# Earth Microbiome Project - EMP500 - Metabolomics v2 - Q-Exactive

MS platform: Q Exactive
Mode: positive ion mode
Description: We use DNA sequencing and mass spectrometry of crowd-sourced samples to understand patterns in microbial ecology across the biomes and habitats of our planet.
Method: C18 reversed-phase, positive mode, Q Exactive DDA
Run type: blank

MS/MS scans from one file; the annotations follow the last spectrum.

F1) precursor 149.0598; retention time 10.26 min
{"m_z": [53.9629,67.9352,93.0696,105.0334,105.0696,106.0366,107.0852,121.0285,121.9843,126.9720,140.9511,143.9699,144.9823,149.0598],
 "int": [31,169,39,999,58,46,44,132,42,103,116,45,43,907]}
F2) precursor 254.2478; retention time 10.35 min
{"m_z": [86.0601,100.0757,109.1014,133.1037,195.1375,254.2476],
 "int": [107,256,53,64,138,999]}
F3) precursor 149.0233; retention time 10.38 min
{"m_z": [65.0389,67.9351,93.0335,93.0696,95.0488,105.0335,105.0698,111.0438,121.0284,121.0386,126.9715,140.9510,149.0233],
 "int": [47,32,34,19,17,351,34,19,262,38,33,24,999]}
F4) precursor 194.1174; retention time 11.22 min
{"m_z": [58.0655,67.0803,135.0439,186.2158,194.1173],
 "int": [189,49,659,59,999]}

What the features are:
F1 (149.0598): Ion formula C9H9O2+; adduct and structure open. (p = 0.99).
Fragment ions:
- 149.0598: C9H9O2+ precursor
- 121.0285: C7H5O2+
- 105.0696: C8H9+
- 105.0334: C7H5O+
F2 (254.2478): Ion formula C16H32NO+; adduct and structure open. (p = 0.98).
Fragment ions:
- 254.2476: C16H32NO+ precursor
- 109.1014: C8H13+
- 100.0757: C5H10NO+
- 86.0601: C4H8NO+
F3 (149.0233): Ion formula C8H5O3+; adduct and structure open.
Fragment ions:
- 149.0233: C8H5O3+ precursor
- 121.0284: C7H5O2+
- 105.0335: C7H5O+
- 93.0335: C6H5O+
- 65.0389: C5H5+
F4 (194.1174): Likely formula C11H15NO2 ([M+H]+, ion C11H16NO2+). (p = 0.91).
Chance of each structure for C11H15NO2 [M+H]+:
- 1,3-Benzodioxolylbutanamine, CCC(N)Cc1ccc2c(c1)OCO2: 0.11
- CNC(C)Cc1cccc(C(=O)O)c1 (in silico): 0.06
- 3-[[ethyl(methyl)amino]methyl]benzoic acid, CCN(C)Cc1cccc(C(=O)O)c1: 0.05
- other: 0.78
Fragment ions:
- 194.1173: C11H16NO2+ precursor
- 135.0439: C8H7O2+
- 58.0655: C3H8N+
